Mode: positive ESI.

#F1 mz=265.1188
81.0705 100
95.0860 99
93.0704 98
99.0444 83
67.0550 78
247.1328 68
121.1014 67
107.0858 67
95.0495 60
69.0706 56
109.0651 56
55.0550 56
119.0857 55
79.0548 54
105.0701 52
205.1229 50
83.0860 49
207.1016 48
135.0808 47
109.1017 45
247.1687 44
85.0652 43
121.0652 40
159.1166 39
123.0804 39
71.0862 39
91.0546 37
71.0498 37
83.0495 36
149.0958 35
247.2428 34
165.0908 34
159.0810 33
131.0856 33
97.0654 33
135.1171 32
Composition C13H17N2O4+; not identified further. (p = 0.95). Retention 427 s.
Fragment ions: m/z 55.0550 C4H7+ | m/z 67.0550 C5H7+ | m/z 69.0706 C5H9+ | m/z 71.0498 C4H7O+ | m/z 71.0862 C5H11+ | m/z 79.0548 C6H7+ | m/z 81.0705 C6H9+ | m/z 83.0495 C5H7O+ | m/z 83.0860 C6H11+ | m/z 85.0652 C5H9O+ | m/z 91.0546 C7H7+ | m/z 93.0704 C7H9+ | m/z 95.0495 C6H7O+ | m/z 95.0860 C7H11+ | m/z 97.0654 C6H9O+ | m/z 99.0444 C5H7O2+ | m/z 105.0701 C8H9+ | m/z 107.0858 C8H11+ | m/z 109.0651 C7H9O+ | m/z 109.1017 C8H13+ | m/z 119.0857 C9H11+ | m/z 121.0652 C8H9O+ | m/z 121.1014 C9H13+ | m/z 123.0804 C8H11O+ | m/z 131.0856 C10H11+ | m/z 135.0808 C9H11O+ | m/z 135.1171 C10H15+ | m/z 149.0958 C10H13O+ | m/z 159.0810 C11H11O+ | m/z 159.1166 C12H15+ | m/z 165.0908 C10H13O2+ | m/z 207.1016 C12H15O3+

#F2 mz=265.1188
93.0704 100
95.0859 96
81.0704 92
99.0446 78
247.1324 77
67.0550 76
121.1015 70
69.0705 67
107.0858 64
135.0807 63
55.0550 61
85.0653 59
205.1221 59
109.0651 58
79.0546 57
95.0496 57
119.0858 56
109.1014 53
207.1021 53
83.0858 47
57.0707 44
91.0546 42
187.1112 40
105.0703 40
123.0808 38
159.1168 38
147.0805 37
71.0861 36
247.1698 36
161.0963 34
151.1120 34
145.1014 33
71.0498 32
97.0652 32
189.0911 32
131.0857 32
Composition C13H17N2O4+; not identified further. (p = 0.95). Retention 430 s.
Fragment ions: m/z 55.0550 C4H7+ | m/z 57.0707 C4H9+ | m/z 67.0550 C5H7+ | m/z 69.0705 C5H9+ | m/z 71.0498 C4H7O+ | m/z 71.0861 C5H11+ | m/z 79.0546 C6H7+ | m/z 81.0704 C6H9+ | m/z 83.0858 C6H11+ | m/z 85.0653 C5H9O+ | m/z 91.0546 C7H7+ | m/z 93.0704 C7H9+ | m/z 95.0496 C6H7O+ | m/z 95.0859 C7H11+ | m/z 97.0652 C6H9O+ | m/z 99.0446 C5H7O2+ | m/z 105.0703 C8H9+ | m/z 107.0858 C8H11+ | m/z 109.0651 C7H9O+ | m/z 109.1014 C8H13+ | m/z 119.0858 C9H11+ | m/z 121.1015 C9H13+ | m/z 123.0808 C8H11O+ | m/z 131.0857 C10H11+ | m/z 135.0807 C9H11O+ | m/z 145.1014 C11H13+ | m/z 147.0805 C10H11O+ | m/z 151.1120 C10H15O+ | m/z 159.1168 C12H15+ | m/z 161.0963 C11H13O+ | m/z 189.0911 C12H13O2+ | m/z 207.1021 C12H15O3+

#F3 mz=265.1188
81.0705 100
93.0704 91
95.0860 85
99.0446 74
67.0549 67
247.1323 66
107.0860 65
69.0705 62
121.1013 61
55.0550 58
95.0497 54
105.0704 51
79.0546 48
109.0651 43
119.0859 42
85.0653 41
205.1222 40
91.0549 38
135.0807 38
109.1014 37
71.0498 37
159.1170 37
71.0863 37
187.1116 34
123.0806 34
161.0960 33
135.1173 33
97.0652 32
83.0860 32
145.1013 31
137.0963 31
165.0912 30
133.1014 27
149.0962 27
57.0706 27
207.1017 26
Composition C13H17N2O4+; not identified further. (p = 0.95). Retention 432 s.
Fragment ions: m/z 55.0550 C4H7+ | m/z 57.0706 C4H9+ | m/z 67.0549 C5H7+ | m/z 69.0705 C5H9+ | m/z 71.0498 C4H7O+ | m/z 71.0863 C5H11+ | m/z 79.0546 C6H7+ | m/z 81.0705 C6H9+ | m/z 83.0860 C6H11+ | m/z 85.0653 C5H9O+ | m/z 91.0549 C7H7+ | m/z 93.0704 C7H9+ | m/z 95.0497 C6H7O+ | m/z 95.0860 C7H11+ | m/z 97.0652 C6H9O+ | m/z 99.0446 C5H7O2+ | m/z 105.0704 C8H9+ | m/z 107.0860 C8H11+ | m/z 109.0651 C7H9O+ | m/z 109.1014 C8H13+ | m/z 119.0859 C9H11+ | m/z 121.1013 C9H13+ | m/z 123.0806 C8H11O+ | m/z 133.1014 C10H13+ | m/z 135.0807 C9H11O+ | m/z 135.1173 C10H15+ | m/z 137.0963 C9H13O+ | m/z 145.1013 C11H13+ | m/z 149.0962 C10H13O+ | m/z 159.1170 C12H15+ | m/z 161.0960 C11H13O+ | m/z 165.0912 C10H13O2+ | m/z 207.1017 C12H15O3+

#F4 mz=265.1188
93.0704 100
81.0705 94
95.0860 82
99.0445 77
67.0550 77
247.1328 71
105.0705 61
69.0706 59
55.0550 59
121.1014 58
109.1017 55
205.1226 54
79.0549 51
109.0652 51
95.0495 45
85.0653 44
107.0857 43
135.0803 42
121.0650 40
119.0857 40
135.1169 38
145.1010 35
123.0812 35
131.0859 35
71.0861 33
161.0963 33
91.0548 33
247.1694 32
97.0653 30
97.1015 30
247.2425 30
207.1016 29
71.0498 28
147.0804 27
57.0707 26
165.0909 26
Composition C13H17N2O4+; not identified further. (p = 0.95). Retention 432 s.
Fragment ions: m/z 55.0550 C4H7+ | m/z 57.0707 C4H9+ | m/z 67.0550 C5H7+ | m/z 69.0706 C5H9+ | m/z 71.0498 C4H7O+ | m/z 71.0861 C5H11+ | m/z 79.0549 C6H7+ | m/z 81.0705 C6H9+ | m/z 85.0653 C5H9O+ | m/z 91.0548 C7H7+ | m/z 93.0704 C7H9+ | m/z 95.0495 C6H7O+ | m/z 95.0860 C7H11+ | m/z 97.0653 C6H9O+ | m/z 97.1015 C7H13+ | m/z 99.0445 C5H7O2+ | m/z 105.0705 C8H9+ | m/z 107.0857 C8H11+ | m/z 109.0652 C7H9O+ | m/z 109.1017 C8H13+ | m/z 119.0857 C9H11+ | m/z 121.0650 C8H9O+ | m/z 121.1014 C9H13+ | m/z 123.0812 C8H11O+ | m/z 131.0859 C10H11+ | m/z 135.0803 C9H11O+ | m/z 135.1169 C10H15+ | m/z 145.1010 C11H13+ | m/z 147.0804 C10H11O+ | m/z 161.0963 C11H13O+ | m/z 165.0909 C10H13O2+ | m/z 207.1016 C12H15O3+

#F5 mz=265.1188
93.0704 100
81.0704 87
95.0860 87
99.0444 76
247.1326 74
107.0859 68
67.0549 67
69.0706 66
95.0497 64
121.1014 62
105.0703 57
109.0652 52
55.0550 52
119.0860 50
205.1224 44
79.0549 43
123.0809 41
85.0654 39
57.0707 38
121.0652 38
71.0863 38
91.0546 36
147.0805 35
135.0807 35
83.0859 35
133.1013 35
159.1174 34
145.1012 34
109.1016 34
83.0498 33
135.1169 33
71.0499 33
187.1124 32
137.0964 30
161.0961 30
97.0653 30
Composition C13H17N2O4+; not identified further. (p = 0.95). Retention 433 s.
Fragment ions: m/z 55.0550 C4H7+ | m/z 57.0707 C4H9+ | m/z 67.0549 C5H7+ | m/z 69.0706 C5H9+ | m/z 71.0499 C4H7O+ | m/z 71.0863 C5H11+ | m/z 79.0549 C6H7+ | m/z 81.0704 C6H9+ | m/z 83.0498 C5H7O+ | m/z 83.0859 C6H11+ | m/z 85.0654 C5H9O+ | m/z 91.0546 C7H7+ | m/z 93.0704 C7H9+ | m/z 95.0497 C6H7O+ | m/z 95.0860 C7H11+ | m/z 97.0653 C6H9O+ | m/z 99.0444 C5H7O2+ | m/z 105.0703 C8H9+ | m/z 107.0859 C8H11+ | m/z 109.0652 C7H9O+ | m/z 109.1016 C8H13+ | m/z 119.0860 C9H11+ | m/z 121.0652 C8H9O+ | m/z 121.1014 C9H13+ | m/z 123.0809 C8H11O+ | m/z 133.1013 C10H13+ | m/z 135.0807 C9H11O+ | m/z 135.1169 C10H15+ | m/z 137.0964 C9H13O+ | m/z 145.1012 C11H13+ | m/z 147.0805 C10H11O+ | m/z 159.1174 C12H15+ | m/z 161.0961 C11H13O+

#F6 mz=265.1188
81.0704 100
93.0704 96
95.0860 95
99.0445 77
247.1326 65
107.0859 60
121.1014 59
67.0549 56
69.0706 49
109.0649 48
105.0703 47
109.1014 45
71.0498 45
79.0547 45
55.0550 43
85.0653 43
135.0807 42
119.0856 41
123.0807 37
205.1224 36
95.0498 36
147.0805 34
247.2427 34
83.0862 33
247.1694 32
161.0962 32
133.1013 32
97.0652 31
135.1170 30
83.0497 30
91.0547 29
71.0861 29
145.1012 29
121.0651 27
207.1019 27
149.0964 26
Composition C13H17N2O4+; not identified further. (p = 0.95). Retention 437 s.
Fragment ions: m/z 55.0550 C4H7+ | m/z 67.0549 C5H7+ | m/z 69.0706 C5H9+ | m/z 71.0498 C4H7O+ | m/z 71.0861 C5H11+ | m/z 79.0547 C6H7+ | m/z 81.0704 C6H9+ | m/z 83.0497 C5H7O+ | m/z 83.0862 C6H11+ | m/z 85.0653 C5H9O+ | m/z 91.0547 C7H7+ | m/z 93.0704 C7H9+ | m/z 95.0498 C6H7O+ | m/z 95.0860 C7H11+ | m/z 97.0652 C6H9O+ | m/z 99.0445 C5H7O2+ | m/z 105.0703 C8H9+ | m/z 107.0859 C8H11+ | m/z 109.0649 C7H9O+ | m/z 109.1014 C8H13+ | m/z 119.0856 C9H11+ | m/z 121.0651 C8H9O+ | m/z 121.1014 C9H13+ | m/z 123.0807 C8H11O+ | m/z 133.1013 C10H13+ | m/z 135.0807 C9H11O+ | m/z 135.1170 C10H15+ | m/z 145.1012 C11H13+ | m/z 147.0805 C10H11O+ | m/z 149.0964 C10H13O+ | m/z 161.0962 C11H13O+ | m/z 207.1019 C12H15O3+

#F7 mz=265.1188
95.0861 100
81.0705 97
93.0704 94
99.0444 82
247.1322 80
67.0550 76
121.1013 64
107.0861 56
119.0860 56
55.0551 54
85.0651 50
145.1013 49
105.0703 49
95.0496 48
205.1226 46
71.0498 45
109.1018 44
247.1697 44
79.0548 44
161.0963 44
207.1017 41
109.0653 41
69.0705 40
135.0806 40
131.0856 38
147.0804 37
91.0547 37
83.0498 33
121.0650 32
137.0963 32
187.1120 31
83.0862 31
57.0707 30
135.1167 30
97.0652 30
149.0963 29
Composition C13H17N2O4+; not identified further. (p = 0.95). Retention 440 s.
Fragment ions: m/z 55.0551 C4H7+ | m/z 57.0707 C4H9+ | m/z 67.0550 C5H7+ | m/z 69.0705 C5H9+ | m/z 71.0498 C4H7O+ | m/z 79.0548 C6H7+ | m/z 81.0705 C6H9+ | m/z 83.0498 C5H7O+ | m/z 83.0862 C6H11+ | m/z 85.0651 C5H9O+ | m/z 91.0547 C7H7+ | m/z 93.0704 C7H9+ | m/z 95.0496 C6H7O+ | m/z 95.0861 C7H11+ | m/z 97.0652 C6H9O+ | m/z 99.0444 C5H7O2+ | m/z 105.0703 C8H9+ | m/z 107.0861 C8H11+ | m/z 109.0653 C7H9O+ | m/z 109.1018 C8H13+ | m/z 119.0860 C9H11+ | m/z 121.0650 C8H9O+ | m/z 121.1013 C9H13+ | m/z 131.0856 C10H11+ | m/z 135.0806 C9H11O+ | m/z 135.1167 C10H15+ | m/z 137.0963 C9H13O+ | m/z 145.1013 C11H13+ | m/z 147.0804 C10H11O+ | m/z 149.0963 C10H13O+ | m/z 161.0963 C11H13O+ | m/z 207.1017 C12H15O3+

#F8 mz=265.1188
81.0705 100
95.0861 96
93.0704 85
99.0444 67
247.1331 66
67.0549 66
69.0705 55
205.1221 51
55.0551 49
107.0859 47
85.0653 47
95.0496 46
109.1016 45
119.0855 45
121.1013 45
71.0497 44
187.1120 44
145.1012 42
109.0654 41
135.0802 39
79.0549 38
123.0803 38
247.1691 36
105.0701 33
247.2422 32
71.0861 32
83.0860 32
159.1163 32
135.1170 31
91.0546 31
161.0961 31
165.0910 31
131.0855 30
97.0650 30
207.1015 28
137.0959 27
Composition C13H17N2O4+; not identified further. (p = 0.95). Retention 444 s.
Fragment ions: m/z 55.0551 C4H7+ | m/z 67.0549 C5H7+ | m/z 69.0705 C5H9+ | m/z 71.0497 C4H7O+ | m/z 71.0861 C5H11+ | m/z 79.0549 C6H7+ | m/z 81.0705 C6H9+ | m/z 83.0860 C6H11+ | m/z 85.0653 C5H9O+ | m/z 91.0546 C7H7+ | m/z 93.0704 C7H9+ | m/z 95.0496 C6H7O+ | m/z 95.0861 C7H11+ | m/z 97.0650 C6H9O+ | m/z 99.0444 C5H7O2+ | m/z 105.0701 C8H9+ | m/z 107.0859 C8H11+ | m/z 109.0654 C7H9O+ | m/z 109.1016 C8H13+ | m/z 119.0855 C9H11+ | m/z 121.1013 C9H13+ | m/z 123.0803 C8H11O+ | m/z 131.0855 C10H11+ | m/z 135.0802 C9H11O+ | m/z 135.1170 C10H15+ | m/z 137.0959 C9H13O+ | m/z 145.1012 C11H13+ | m/z 159.1163 C12H15+ | m/z 161.0961 C11H13O+ | m/z 165.0910 C10H13O2+ | m/z 207.1015 C12H15O3+

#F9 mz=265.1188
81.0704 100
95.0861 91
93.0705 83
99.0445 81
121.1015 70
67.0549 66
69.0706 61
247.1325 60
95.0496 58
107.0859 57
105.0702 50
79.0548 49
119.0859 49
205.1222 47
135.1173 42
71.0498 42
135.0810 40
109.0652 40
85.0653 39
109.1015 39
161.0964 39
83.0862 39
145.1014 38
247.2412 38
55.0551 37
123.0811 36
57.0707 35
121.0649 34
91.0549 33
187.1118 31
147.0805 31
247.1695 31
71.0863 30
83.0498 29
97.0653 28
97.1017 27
Composition C13H17N2O4+; not identified further. (p = 0.95). Retention 449 s.
Fragment ions: m/z 55.0551 C4H7+ | m/z 57.0707 C4H9+ | m/z 67.0549 C5H7+ | m/z 69.0706 C5H9+ | m/z 71.0498 C4H7O+ | m/z 71.0863 C5H11+ | m/z 79.0548 C6H7+ | m/z 81.0704 C6H9+ | m/z 83.0498 C5H7O+ | m/z 83.0862 C6H11+ | m/z 85.0653 C5H9O+ | m/z 91.0549 C7H7+ | m/z 93.0705 C7H9+ | m/z 95.0496 C6H7O+ | m/z 95.0861 C7H11+ | m/z 97.0653 C6H9O+ | m/z 97.1017 C7H13+ | m/z 99.0445 C5H7O2+ | m/z 105.0702 C8H9+ | m/z 107.0859 C8H11+ | m/z 109.0652 C7H9O+ | m/z 109.1015 C8H13+ | m/z 119.0859 C9H11+ | m/z 121.0649 C8H9O+ | m/z 121.1015 C9H13+ | m/z 123.0811 C8H11O+ | m/z 135.0810 C9H11O+ | m/z 135.1173 C10H15+ | m/z 145.1014 C11H13+ | m/z 147.0805 C10H11O+ | m/z 161.0964 C11H13O+

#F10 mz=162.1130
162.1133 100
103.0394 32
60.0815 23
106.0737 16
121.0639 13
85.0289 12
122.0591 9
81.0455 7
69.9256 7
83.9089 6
Composition C7H16NO3+; not identified further. (p = 1.00). Retention 553 s.
Fragment ions: m/z 60.0815 C3H10N+ | m/z 85.0289 C4H5O2+ | m/z 103.0394 C4H7O3+ | m/z 162.1133 C7H16NO3+ precursor

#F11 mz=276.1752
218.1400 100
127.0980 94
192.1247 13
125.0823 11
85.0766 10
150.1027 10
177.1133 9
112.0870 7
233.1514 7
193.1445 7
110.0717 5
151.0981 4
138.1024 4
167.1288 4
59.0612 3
Unknown. Retention 689 s.

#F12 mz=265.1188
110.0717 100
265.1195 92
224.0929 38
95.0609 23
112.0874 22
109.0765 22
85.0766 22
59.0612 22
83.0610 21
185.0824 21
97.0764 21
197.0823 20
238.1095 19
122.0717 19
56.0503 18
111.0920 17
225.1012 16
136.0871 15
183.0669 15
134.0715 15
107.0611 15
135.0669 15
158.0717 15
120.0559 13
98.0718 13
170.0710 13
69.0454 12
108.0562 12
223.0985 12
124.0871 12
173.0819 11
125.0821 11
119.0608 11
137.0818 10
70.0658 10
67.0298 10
Ion C13H17N2O4+; neutral C13H16N2O4, RDBE 7; structure open. Retention 708 s.
Fragment ions: m/z 56.0503 C3H6N+ | m/z 59.0612 C2H7N2+ | m/z 67.0298 C3H3N2+ | m/z 69.0454 C3H5N2+ | m/z 70.0658 C4H8N+ | m/z 83.0610 C4H7N2+ | m/z 85.0766 C4H9N2+ | m/z 95.0609 C5H7N2+ | m/z 97.0764 C5H9N2+ | m/z 107.0611 C6H7N2+ | m/z 108.0562 C7H8O+• | m/z 109.0765 C6H9N2+ | m/z 111.0920 C6H11N2+ | m/z 119.0608 C7H7N2+ | m/z 122.0717 C8H10O+• | m/z 135.0669 C8H9NO+• | m/z 137.0818 C5H13O4+ | m/z 158.0717 C11H10O+• | m/z 173.0819 C8H13O4+ | m/z 183.0669 C12H9NO+• | m/z 185.0824 C9H13O4+ | m/z 197.0823 C10H13O4+ | m/z 224.0929 C11H14NO4+ | m/z 225.1012 C11H15NO4+• | m/z 265.1195 C13H17N2O4+ precursor

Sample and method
Source given for the study: chemicals
Instrument: Q Exactive Plus
This injection: time: 45 min; dose: 10 uM; setting: Metal surface; material: phenylacetyl L-glutamine
Data set: Swabbing Project Massive Documents data
MassIVE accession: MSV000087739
